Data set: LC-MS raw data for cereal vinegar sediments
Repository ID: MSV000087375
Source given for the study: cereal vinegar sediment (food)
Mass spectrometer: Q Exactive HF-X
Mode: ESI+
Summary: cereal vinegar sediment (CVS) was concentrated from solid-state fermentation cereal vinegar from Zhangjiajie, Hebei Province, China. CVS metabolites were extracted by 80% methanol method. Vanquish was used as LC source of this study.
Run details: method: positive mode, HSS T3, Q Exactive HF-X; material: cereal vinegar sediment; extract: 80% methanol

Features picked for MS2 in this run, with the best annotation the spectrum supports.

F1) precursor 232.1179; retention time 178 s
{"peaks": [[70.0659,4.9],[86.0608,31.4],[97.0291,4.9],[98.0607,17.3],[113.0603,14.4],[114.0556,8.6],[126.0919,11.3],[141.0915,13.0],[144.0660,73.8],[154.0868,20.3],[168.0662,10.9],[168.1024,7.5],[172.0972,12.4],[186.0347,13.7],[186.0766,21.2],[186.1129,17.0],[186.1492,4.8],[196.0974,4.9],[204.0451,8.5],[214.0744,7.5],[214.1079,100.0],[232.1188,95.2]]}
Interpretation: Composition C10H18NO5+; not identified further.
Peaks: 70.0659: C4H8N+; 86.0608: C4H8NO+; 97.0291: C5H5O2+; 98.0607: C5H8NO+; 113.0603: C6H9O2+; 114.0556: C5H8NO2+; 126.0919: C7H12NO+; 141.0915: C8H13O2+ (loss of C2H5NO3); 144.0660: C6H10NO3+ (loss of C4H8O2); 154.0868: C8H12NO2+ (loss of C2H6O3); 168.0662: C8H10NO3+ (loss of C2H8O2); 168.1024: C9H14NO2+ (loss of CH2O2 + H2O); 172.0972: C8H14NO3+ (loss of C2H4O2); 186.0766: C8H12NO4+ (loss of C2H6O); 186.1129: C9H16NO3+ (loss of CH2O2); 196.0974: C10H14NO3+ (loss of 2 H2O); 214.1079: C10H16NO4+ (loss of H2O); 232.1188: C10H18NO5+ (precursor)

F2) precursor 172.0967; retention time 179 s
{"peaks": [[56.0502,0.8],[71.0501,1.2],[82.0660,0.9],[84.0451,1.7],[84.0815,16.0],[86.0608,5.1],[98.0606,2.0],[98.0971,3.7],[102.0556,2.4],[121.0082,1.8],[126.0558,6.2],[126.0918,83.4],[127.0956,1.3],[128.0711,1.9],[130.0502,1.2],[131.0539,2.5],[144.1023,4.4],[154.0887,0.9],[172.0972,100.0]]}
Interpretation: Composition C8H14NO3+; not identified further. Class: Carboxylic acids and derivatives.
Peaks: 84.0815: C5H10N+ (loss of C3H4O3); 86.0608: C4H8NO+ (loss of C4H6O2); 98.0971: C6H12N+ (loss of C2H2O3); 126.0558: C6H8NO2+ (loss of C2H6O); 126.0918: C7H12NO+ (loss of CH2O2); 144.1023: C7H14NO2+ (loss of CO); 172.0972: C8H14NO3+ (precursor)

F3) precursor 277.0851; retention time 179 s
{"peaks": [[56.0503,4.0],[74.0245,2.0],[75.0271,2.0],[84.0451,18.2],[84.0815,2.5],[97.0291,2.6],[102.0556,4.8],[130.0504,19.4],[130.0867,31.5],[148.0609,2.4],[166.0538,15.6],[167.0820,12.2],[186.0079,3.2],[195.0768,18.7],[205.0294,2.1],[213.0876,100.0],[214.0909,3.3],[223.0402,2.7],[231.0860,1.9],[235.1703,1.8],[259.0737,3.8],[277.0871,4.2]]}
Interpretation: Composition C10H17N2O5S+; not identified further. Class: Carboxylic acids and derivatives.
Peaks: 84.0451: C4H6NO+; 102.0556: C4H8NO2+; 130.0504: C5H8NO3+; 130.0867: C6H12NO2+; 166.0538: C5H12NO3S+; 167.0820: C8H11N2O2+; 195.0768: C9H11N2O3+ (loss of CH6O2S); 213.0876: C9H13N2O4+ (loss of CH4OS); 277.0871: C10H17N2O5S+ (precursor)

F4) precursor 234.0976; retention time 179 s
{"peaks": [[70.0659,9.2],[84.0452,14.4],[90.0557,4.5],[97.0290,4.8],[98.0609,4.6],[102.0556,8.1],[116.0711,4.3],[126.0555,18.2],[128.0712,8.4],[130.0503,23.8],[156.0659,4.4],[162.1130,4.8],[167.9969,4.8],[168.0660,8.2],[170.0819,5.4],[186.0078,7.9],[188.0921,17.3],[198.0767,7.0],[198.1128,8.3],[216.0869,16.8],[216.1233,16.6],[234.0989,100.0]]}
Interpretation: Composition C9H16NO6+; not identified further.
Ranked candidates for C9H17NO7 [M+H-H2O]+: CC(NC(C=O)C(O)C(O)C(O)CO)C(=O)O: 0.10; none of these: 0.90
Peaks: 70.0659: C4H8N+; 84.0452: C4H6NO+; 90.0557: C3H8NO2+; 97.0290: C5H5O2+; 98.0609: C5H8NO+; 102.0556: C4H8NO2+; 116.0711: C5H10NO2+; 126.0555: C6H8NO2+; 128.0712: C6H10NO2+; 130.0503: C5H8NO3+; 156.0659: C7H10NO3+ (loss of C2H6O3); 162.1130: C7H16NO3+ (loss of C2O3); 168.0660: C8H10NO3+ (loss of CH6O3); 170.0819: C8H12NO3+ (loss of CH2O2 + H2O); 188.0921: C8H14NO4+ (loss of CH2O2); 198.0767: C9H12NO4+ (loss of 2 H2O); 216.0869: C9H14NO5+ (loss of H2O); 234.0989: C9H16NO6+ (precursor)

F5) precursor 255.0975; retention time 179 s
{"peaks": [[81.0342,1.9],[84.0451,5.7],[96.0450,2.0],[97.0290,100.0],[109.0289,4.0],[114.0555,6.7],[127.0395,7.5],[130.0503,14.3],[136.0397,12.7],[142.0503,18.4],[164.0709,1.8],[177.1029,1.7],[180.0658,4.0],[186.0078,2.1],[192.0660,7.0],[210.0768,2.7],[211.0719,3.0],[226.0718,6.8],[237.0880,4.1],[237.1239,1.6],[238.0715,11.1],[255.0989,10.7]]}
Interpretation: Composition C11H15N2O5+; not identified further.
Peaks: 84.0451: C4H6NO+; 97.0290: C5H5O2+; 114.0555: C5H8NO2+; 127.0395: C6H7O3+; 130.0503: C5H8NO3+; 136.0397: C7H6NO2+; 142.0503: C6H8NO3+; 180.0658: C9H10NO3+ (loss of C2H5NO2); 192.0660: C10H10NO3+ (loss of CH5NO2); 226.0718: C10H12NO5+ (loss of CH3N); 237.0880: C11H13N2O4+ (loss of H2O); 238.0715: C11H12NO5+ (loss of NH3); 255.0989: C11H15N2O5+ (precursor)

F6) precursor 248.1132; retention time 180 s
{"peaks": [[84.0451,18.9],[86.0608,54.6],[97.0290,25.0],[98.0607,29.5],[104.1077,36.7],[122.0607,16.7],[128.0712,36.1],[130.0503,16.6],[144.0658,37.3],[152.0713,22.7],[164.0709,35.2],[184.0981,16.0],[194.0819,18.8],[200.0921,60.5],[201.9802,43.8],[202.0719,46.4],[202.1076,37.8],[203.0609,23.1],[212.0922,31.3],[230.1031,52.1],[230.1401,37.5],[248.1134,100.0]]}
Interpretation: Likely formula C10H17NO6 ([M+H]+, ion C10H18NO6+).
Ranked candidates: Linamarin, CC(C)(C#N)OC1OC(CO)C(O)C(O)C1O as [M+H]+: 0.30; CCC(NC(C=O)C(O)C(O)C(O)CO)C(=O)O as [M+H-H2O]+: 0.07; O=CC(NCCCC(=O)O)C(O)C(O)C(O)CO as [M+H-H2O]+ (in silico): 0.05; CC=CC(=O)NC1C(O)OC(CO)C(O)C1O as [M+H]+ (in silico): 0.04; none of these: 0.54
Peaks: 84.0451: C4H6NO+; 86.0608: C4H8NO+; 97.0290: C5H5O2+; 98.0607: C5H8NO+; 104.1077: C5H14NO+; 122.0607: C7H8NO+; 128.0712: C6H10NO2+; 130.0503: C5H8NO3+; 144.0658: C6H10NO3+; 152.0713: C8H10NO2+ (loss of C2H8O4); 164.0709: C9H10NO2+ (loss of CH8O4); 184.0981: C9H14NO3+ (loss of CH2O2 + H2O); 194.0819: C10H12NO3+ (loss of 3 H2O); 200.0921: C9H14NO4+ (loss of CH4O2); 202.0719: C8H12NO5+ (loss of C2H6O); 202.1076: C9H16NO4+ (loss of CH2O2); 212.0922: C10H14NO4+ (loss of 2 H2O); 230.1031: C10H16NO5+ (loss of H2O); 248.1134: C10H18NO6+ (precursor)

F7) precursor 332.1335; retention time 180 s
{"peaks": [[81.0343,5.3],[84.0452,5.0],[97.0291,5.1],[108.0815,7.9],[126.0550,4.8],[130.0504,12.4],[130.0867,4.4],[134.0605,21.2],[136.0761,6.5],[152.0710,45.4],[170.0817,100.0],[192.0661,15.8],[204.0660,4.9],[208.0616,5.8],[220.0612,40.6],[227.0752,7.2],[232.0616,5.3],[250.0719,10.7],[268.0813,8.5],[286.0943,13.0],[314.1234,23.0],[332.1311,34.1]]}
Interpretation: Likely formula C14H21NO8 ([M+H]+, ion C14H22NO8+).
Peaks: 81.0343: C5H5O+; 84.0452: C4H6NO+; 97.0291: C5H5O2+; 108.0815: C7H10N+; 126.0550: C6H8NO2+; 130.0504: C5H8NO3+; 130.0867: C6H12NO2+; 134.0605: C8H8NO+; 136.0761: C8H10NO+; 152.0710: C8H10NO2+; 170.0817: C8H12NO3+; 204.0660: C11H10NO3+; 220.0612: C11H10NO4+; 232.0616: C12H10NO4+; 250.0719: C12H12NO5+ (loss of C2H10O3); 286.0943: C12H16NO7+ (loss of C2H6O)

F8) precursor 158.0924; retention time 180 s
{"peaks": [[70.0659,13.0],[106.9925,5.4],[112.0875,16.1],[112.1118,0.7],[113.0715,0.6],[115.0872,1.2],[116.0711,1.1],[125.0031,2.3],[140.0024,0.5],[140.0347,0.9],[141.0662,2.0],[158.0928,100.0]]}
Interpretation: Likely formula C6H11N3O2 ([M+H]+, ion C6H12N3O2+). Class: Carboxylic acids and derivatives.
Ranked candidates for C6H11N3O2 [M+H]+: NC1=NCCCC(C(=O)O)N1: 0.24; none of these: 0.76
Peaks: 70.0659: C4H8N+ (loss of C2H4N2O2); 112.0875: C5H10N3+ (loss of CH2O2); 115.0872: C5H11N2O+ (loss of HNCO); 116.0711: C5H10NO2+ (loss of CH2N2); 141.0662: C6H9N2O2+ (loss of NH3); 158.0928: C6H12N3O2+ (precursor)

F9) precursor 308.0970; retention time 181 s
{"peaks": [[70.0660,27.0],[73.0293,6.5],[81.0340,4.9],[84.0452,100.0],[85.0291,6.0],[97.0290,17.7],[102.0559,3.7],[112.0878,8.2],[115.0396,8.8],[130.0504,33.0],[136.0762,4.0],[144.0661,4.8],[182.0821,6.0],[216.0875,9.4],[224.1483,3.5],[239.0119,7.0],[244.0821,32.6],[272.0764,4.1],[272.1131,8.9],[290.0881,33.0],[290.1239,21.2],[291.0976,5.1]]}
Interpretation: Tentative composition C11H18NO9+. Class: Carboxylic acids and derivatives.
Peaks: 70.0660: C4H8N+; 73.0293: C3H5O2+; 81.0340: C5H5O+; 84.0452: C4H6NO+; 85.0291: C4H5O2+; 97.0290: C5H5O2+; 115.0396: C5H7O3+; 130.0504: C5H8NO3+; 136.0762: C8H10NO+; 144.0661: C6H10NO3+; 182.0821: C9H12NO3+; 216.0875: C9H14NO5+ (loss of C2H4O4); 244.0821: C10H14NO6+ (loss of CH2O2 + H2O); 290.0881: C11H16NO8+ (loss of H2O)

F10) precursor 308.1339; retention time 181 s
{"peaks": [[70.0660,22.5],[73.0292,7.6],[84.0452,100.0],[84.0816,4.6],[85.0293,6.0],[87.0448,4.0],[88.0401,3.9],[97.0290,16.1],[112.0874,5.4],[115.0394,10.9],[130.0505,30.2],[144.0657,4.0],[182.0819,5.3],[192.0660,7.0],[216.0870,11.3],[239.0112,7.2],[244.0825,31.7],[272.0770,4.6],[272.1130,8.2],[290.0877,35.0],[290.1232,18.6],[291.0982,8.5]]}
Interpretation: Composition C12H22NO8+; not identified further.
Peaks: 70.0660: C4H8N+; 73.0292: C3H5O2+; 84.0452: C4H6NO+; 84.0816: C5H10N+; 85.0293: C4H5O2+; 97.0290: C5H5O2+; 115.0394: C5H7O3+; 130.0505: C5H8NO3+; 182.0819: C9H12NO3+; 192.0660: C10H10NO3+; 216.0870: C9H14NO5+ (loss of C3H8O3); 244.0825: C10H14NO6+ (loss of C2H8O2)

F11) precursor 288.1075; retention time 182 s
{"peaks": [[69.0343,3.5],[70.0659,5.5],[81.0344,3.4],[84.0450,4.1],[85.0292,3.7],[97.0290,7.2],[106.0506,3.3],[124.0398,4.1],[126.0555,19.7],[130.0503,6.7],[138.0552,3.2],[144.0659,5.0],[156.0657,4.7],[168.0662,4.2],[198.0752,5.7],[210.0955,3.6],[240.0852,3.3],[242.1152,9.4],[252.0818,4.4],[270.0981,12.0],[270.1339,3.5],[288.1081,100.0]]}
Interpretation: Composition C12H18NO7+; not identified further.
Peaks: 69.0343: C4H5O+; 70.0659: C4H8N+; 81.0344: C5H5O+; 84.0450: C4H6NO+; 85.0292: C4H5O2+; 97.0290: C5H5O2+; 106.0506: C3H8NO3+; 124.0398: C6H6NO2+; 126.0555: C6H8NO2+; 130.0503: C5H8NO3+; 138.0552: C7H8NO2+; 144.0659: C6H10NO3+; 156.0657: C7H10NO3+; 168.0662: C8H10NO3+; 270.0981: C12H16NO6+ (loss of H2O); 288.1081: C12H18NO7+ (precursor)

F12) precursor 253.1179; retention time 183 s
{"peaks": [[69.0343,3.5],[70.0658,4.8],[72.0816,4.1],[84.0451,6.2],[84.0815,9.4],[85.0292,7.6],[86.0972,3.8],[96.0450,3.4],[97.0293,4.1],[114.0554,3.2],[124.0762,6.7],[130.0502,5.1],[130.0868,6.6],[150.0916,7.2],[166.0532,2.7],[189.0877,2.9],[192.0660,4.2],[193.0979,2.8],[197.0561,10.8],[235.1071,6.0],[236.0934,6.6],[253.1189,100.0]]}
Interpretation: The ion is best explained as C12H17N2O4+.
Peaks: 69.0343: C4H5O+; 70.0658: C4H8N+; 72.0816: C4H10N+; 84.0451: C4H6NO+; 84.0815: C5H10N+; 85.0292: C4H5O2+; 86.0972: C5H12N+; 96.0450: C5H6NO+; 97.0293: C5H5O2+; 114.0554: C5H8NO2+; 124.0762: C7H10NO+; 130.0502: C5H8NO3+; 130.0868: C6H12NO2+; 150.0916: C9H12NO+; 166.0532: C11H6N2+•; 189.0877: C7H13N2O4+ (loss of C5H4); 192.0660: C10H10NO3+ (loss of C2H7NO); 193.0979: C10H13N2O2+ (loss of C2H4O2); 197.0561: C8H9N2O4+ (loss of C4H8); 236.0934: C12H14NO4+ (loss of NH3); 253.1189: C12H17N2O4+ (precursor)

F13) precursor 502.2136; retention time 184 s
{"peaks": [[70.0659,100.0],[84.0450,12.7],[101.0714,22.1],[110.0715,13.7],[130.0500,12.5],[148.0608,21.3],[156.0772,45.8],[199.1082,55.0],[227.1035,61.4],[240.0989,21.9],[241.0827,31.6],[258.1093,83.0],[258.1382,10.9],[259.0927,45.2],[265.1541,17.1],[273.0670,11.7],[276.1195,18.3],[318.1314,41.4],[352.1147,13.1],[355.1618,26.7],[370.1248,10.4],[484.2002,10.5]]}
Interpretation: Likely formula C20H31N5O10 ([M+H]+, ion C20H32N5O10+).
Peaks: 70.0659: C4H8N+; 84.0450: C4H6NO+; 101.0714: C4H9N2O+; 110.0715: C5H8N3+; 130.0500: C5H8NO3+; 148.0608: C5H10NO4+; 156.0772: C6H10N3O2+; 199.1082: C9H15N2O3+; 227.1035: C10H15N2O4+; 240.0989: C10H14N3O4+; 241.0827: C10H13N2O5+; 258.1093: C10H16N3O5+; 258.1382: C15H18N2O2+•; 259.0927: C10H15N2O6+; 273.0670: C17H9N2O2+; 276.1195: C10H18N3O6+; 318.1314: C12H20N3O7+; 352.1147: C15H18N3O7+

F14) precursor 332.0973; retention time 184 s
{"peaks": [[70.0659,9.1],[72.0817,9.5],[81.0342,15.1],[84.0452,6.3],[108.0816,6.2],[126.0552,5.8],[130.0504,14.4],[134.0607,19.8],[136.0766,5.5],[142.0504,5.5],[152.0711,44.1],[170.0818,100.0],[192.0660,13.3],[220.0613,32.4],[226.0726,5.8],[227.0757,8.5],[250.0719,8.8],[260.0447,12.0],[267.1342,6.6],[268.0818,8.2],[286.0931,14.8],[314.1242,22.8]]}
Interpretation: Composition C13H18NO9+; not identified further.
Peaks: 70.0659: C4H8N+; 72.0817: C4H10N+; 81.0342: C5H5O+; 84.0452: C4H6NO+; 108.0816: C7H10N+; 126.0552: C6H8NO2+; 130.0504: C5H8NO3+; 134.0607: C8H8NO+; 136.0766: C8H10NO+; 142.0504: C6H8NO3+; 152.0711: C8H10NO2+; 170.0818: C8H12NO3+; 192.0660: C10H10NO3+; 220.0613: C11H10NO4+; 226.0726: C10H12NO5+; 250.0719: C12H12NO5+ (loss of CH6O4); 268.0818: C12H14NO6+ (loss of CH2O2 + H2O); 286.0931: C12H16NO7+ (loss of CH2O2)

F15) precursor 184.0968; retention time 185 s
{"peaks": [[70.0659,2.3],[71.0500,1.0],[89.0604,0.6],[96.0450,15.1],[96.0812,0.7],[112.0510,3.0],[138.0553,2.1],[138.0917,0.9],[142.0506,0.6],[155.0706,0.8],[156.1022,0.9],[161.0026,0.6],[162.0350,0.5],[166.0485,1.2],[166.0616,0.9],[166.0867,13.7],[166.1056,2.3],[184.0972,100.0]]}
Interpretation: Composition C9H14NO3+; not identified further.
Peaks: 70.0659: C4H8N+; 71.0500: C4H7O+; 89.0604: C4H9O2+ (loss of C5H5NO); 96.0450: C5H6NO+ (loss of C4H8O2); 96.0812: C6H10N+ (loss of C3H4O3); 138.0553: C7H8NO2+ (loss of C2H6O); 138.0917: C8H12NO+ (loss of CH2O2); 155.0706: C8H11O3+ (loss of CH3N); 156.1022: C8H14NO2+ (loss of CO); 166.0867: C9H12NO2+ (loss of H2O); 184.0972: C9H14NO3+ (precursor)

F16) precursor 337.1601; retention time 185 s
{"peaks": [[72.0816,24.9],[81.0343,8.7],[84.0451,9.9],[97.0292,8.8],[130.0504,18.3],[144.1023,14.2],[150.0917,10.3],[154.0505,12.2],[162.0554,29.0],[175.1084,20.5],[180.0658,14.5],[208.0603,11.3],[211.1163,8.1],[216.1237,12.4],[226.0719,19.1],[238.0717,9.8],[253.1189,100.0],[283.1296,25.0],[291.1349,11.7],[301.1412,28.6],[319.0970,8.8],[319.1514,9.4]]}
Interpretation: Likely formula C13H24N2O8 ([M+H]+, ion C13H25N2O8+). Class: Carboxylic acids and derivatives.
Peaks: 72.0816: C4H10N+; 81.0343: C5H5O+; 84.0451: C4H6NO+; 97.0292: C5H5O2+; 130.0504: C5H8NO3+; 144.1023: C7H14NO2+; 150.0917: C9H12NO+; 154.0505: C7H8NO3+; 162.0554: C9H8NO2+; 175.1084: C7H15N2O3+; 180.0658: C9H10NO3+; 216.1237: C10H18NO4+; 226.0719: C10H12NO5+; 238.0717: C11H12NO5+ (loss of C2H13NO3); 253.1189: C12H17N2O4+ (loss of CH8O4); 283.1296: C13H19N2O5+ (loss of 3 H2O); 301.1412: C13H21N2O6+ (loss of 2 H2O); 319.1514: C13H23N2O7+ (loss of H2O)

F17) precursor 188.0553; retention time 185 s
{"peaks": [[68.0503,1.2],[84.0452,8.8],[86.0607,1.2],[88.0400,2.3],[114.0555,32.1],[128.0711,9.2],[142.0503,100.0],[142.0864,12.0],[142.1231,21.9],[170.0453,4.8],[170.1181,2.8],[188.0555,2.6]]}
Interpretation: Composition C7H10NO5+; not identified further. Class: Carboxylic acids and derivatives.
Peaks: 84.0452: C4H6NO+; 114.0555: C5H8NO2+ (loss of C2H2O3); 142.0503: C6H8NO3+ (loss of CH2O2); 170.0453: C7H8NO4+ (loss of H2O); 188.0555: C7H10NO5+ (precursor)

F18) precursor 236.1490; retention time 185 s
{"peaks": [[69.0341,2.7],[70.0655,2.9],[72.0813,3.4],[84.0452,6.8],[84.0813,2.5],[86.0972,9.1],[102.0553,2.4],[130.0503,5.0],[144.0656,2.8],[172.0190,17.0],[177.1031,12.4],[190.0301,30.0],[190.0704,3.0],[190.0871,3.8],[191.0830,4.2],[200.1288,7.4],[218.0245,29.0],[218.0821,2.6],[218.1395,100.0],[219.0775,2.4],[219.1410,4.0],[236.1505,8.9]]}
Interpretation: Likely formula C10H21NO5 ([M+H]+, ion C10H22NO5+).
Peaks: 84.0452: C4H6NO+; 86.0972: C5H12N+; 200.1288: C10H18NO3+ (loss of 2 H2O); 218.1395: C10H20NO4+ (loss of H2O); 236.1505: C10H22NO5+ (precursor)

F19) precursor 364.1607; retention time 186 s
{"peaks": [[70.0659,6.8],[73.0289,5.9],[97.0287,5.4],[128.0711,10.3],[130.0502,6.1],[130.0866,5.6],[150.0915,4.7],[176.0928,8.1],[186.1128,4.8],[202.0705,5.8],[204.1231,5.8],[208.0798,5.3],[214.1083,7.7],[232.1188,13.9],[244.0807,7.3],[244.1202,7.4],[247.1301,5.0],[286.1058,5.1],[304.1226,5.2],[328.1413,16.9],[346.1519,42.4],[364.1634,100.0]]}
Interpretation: Composition C15H26NO9+; not identified further.
Peaks: 70.0659: C4H8N+; 73.0289: C3H5O2+; 97.0287: C5H5O2+; 128.0711: C6H10NO2+; 130.0502: C5H8NO3+; 130.0866: C6H12NO2+; 150.0915: C9H12NO+; 176.0928: C7H14NO4+; 186.1128: C9H16NO3+; 204.1231: C9H18NO4+; 214.1083: C10H16NO4+; 232.1188: C10H18NO5+; 286.1058: C13H18O7+•; 328.1413: C15H22NO7+ (loss of 2 H2O); 346.1519: C15H24NO8+ (loss of H2O); 364.1634: C15H26NO9+ (precursor)

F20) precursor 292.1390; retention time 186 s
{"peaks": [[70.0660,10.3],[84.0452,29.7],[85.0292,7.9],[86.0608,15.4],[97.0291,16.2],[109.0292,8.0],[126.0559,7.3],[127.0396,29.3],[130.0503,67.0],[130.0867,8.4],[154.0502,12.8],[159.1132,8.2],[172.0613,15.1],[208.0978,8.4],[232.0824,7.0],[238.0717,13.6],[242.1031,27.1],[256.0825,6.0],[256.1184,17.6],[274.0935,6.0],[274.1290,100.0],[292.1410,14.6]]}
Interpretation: Composition C12H22NO7+; not identified further.
Peaks: 70.0660: C4H8N+; 84.0452: C4H6NO+; 85.0292: C4H5O2+; 86.0608: C4H8NO+; 97.0291: C5H5O2+; 109.0292: C6H5O2+; 126.0559: C6H8NO2+; 127.0396: C6H7O3+; 130.0503: C5H8NO3+; 130.0867: C6H12NO2+; 154.0502: C7H8NO3+; 172.0613: C7H10NO4+; 208.0978: C11H14NO3+ (loss of CH8O4); 232.0824: C9H14NO6+ (loss of C3H8O); 242.1031: C11H16NO5+ (loss of CH6O2); 256.1184: C12H18NO5+ (loss of 2 H2O); 274.1290: C12H20NO6+ (loss of H2O); 292.1410: C12H22NO7+ (precursor)

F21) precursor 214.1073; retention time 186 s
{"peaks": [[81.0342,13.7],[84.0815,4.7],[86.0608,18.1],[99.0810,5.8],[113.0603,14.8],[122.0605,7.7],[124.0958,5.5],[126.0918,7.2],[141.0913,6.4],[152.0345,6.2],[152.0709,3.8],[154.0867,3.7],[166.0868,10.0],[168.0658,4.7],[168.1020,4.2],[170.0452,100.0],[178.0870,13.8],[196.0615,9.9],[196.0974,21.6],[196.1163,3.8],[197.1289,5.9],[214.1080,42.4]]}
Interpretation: Composition C10H16NO4+; not identified further.
Peaks: 81.0342: C5H5O+; 84.0815: C5H10N+; 86.0608: C4H8NO+; 99.0810: C6H11O+; 113.0603: C6H9O2+; 122.0605: C7H8NO+ (loss of C3H8O3); 126.0918: C7H12NO+ (loss of C3H4O3); 141.0913: C8H13O2+ (loss of C2H3NO2); 152.0345: C7H6NO3+ (loss of C3H10O); 166.0868: C9H12NO2+ (loss of CH4O2); 168.0658: C8H10NO3+ (loss of C2H6O); 168.1020: C9H14NO2+ (loss of CH2O2); 170.0452: C7H8NO4+ (loss of C3H8); 178.0870: C10H12NO2+ (loss of 2 H2O); 196.0974: C10H14NO3+ (loss of H2O); 214.1080: C10H16NO4+ (precursor)

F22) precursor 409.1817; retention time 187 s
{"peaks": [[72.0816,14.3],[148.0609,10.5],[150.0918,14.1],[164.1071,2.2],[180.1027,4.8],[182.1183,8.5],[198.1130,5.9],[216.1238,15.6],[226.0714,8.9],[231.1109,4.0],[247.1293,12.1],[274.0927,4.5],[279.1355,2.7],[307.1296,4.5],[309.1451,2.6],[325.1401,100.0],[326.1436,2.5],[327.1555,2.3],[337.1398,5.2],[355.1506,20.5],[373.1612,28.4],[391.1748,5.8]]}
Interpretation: Likely formula C16H28N2O10 ([M+H]+, ion C16H29N2O10+).
Ranked candidates for C16H28N2O10 [M+H]+: N-(1-deoxyfructos-1-yl)-valyl-glutamate, CC(C)C(NCC1(O)OCC(O)C(O)C1O)C(=O)NC(CCC(=O)O)C(=O)O: 0.11; N-(1-deoxyfructos-1-yl)-isoleucyl-aspartate, CCC(C)C(NCC1(O)OCC(O)C(O)C1O)C(=O)NC(CC(=O)O)C(=O)O: 0.03; CC(C)C(NCC(=O)C(O)C(O)C(O)CO)C(=O)NC(CCC(=O)O)C(=O)O (in silico): 0.03; none of these: 0.83
Peaks: 72.0816: C4H10N+; 148.0609: C5H10NO4+; 150.0918: C9H12NO+; 180.1027: C10H14NO2+; 182.1183: C10H16NO2+; 198.1130: C10H16NO3+; 216.1238: C10H18NO4+; 247.1293: C10H19N2O5+; 274.0927: C11H16NO7+; 307.1296: C15H19N2O5+; 325.1401: C15H21N2O6+ (loss of CH8O4); 337.1398: C16H21N2O6+ (loss of H8O4); 355.1506: C16H23N2O7+ (loss of 3 H2O); 373.1612: C16H25N2O8+ (loss of 2 H2O)

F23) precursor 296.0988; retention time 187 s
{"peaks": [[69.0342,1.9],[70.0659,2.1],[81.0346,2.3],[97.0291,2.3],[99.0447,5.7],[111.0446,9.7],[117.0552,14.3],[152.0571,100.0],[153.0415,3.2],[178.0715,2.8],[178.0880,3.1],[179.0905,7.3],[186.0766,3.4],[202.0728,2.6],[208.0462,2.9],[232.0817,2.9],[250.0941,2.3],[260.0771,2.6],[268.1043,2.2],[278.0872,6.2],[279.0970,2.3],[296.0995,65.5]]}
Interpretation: Likely formula C11H13N5O5 ([M+H]+, ion C11H14N5O5+).
Peaks: 99.0447: C5H7O2+; 111.0446: C6H7O2+; 117.0552: C5H9O3+; 152.0571: C5H6N5O+; 296.0995: C11H14N5O5+ (precursor)

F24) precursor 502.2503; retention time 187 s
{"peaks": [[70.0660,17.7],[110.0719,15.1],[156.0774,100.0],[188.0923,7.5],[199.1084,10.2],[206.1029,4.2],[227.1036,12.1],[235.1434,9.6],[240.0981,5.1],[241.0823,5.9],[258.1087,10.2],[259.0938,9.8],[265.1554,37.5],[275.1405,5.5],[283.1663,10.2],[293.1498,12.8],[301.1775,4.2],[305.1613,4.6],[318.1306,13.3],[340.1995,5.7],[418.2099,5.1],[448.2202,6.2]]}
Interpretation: Likely formula C21H35N5O9 ([M+H]+, ion C21H36N5O9+).
Peaks: 70.0660: C4H8N+; 110.0719: C5H8N3+; 156.0774: C6H10N3O2+; 188.0923: C8H14NO4+; 199.1084: C9H15N2O3+; 206.1029: C8H16NO5+; 227.1036: C10H15N2O4+; 240.0981: C10H14N3O4+; 241.0823: C10H13N2O5+; 258.1087: C10H16N3O5+; 259.0938: C10H15N2O6+; 265.1554: C14H21N2O3+; 275.1405: C15H19N2O3+; 283.1663: C14H23N2O4+; 293.1498: C13H19N5O3+•; 301.1775: C14H25N2O5+; 318.1306: C12H20N3O7+; 340.1995: C15H26N5O4+; 448.2202: C21H30N5O6+ (loss of 3 H2O)

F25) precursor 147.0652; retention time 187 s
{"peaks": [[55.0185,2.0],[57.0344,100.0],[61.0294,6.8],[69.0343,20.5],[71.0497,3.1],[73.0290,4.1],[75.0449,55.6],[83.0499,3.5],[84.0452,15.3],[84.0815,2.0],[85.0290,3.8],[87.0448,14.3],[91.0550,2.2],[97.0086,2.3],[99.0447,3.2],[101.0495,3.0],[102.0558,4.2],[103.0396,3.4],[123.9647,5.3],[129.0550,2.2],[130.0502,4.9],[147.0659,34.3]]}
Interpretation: Composition C6H11O4+; not identified further.
Peaks: 57.0344: C3H5O+ (loss of C3H6O3); 61.0294: C2H5O2+ (loss of C4H6O2); 69.0343: C4H5O+ (loss of C2H6O3); 73.0290: C3H5O2+ (loss of C3H6O2); 75.0449: C3H7O2+ (loss of C3H4O2); 87.0448: C4H7O2+ (loss of C2H4O2); 147.0659: C6H11O4+ (precursor)
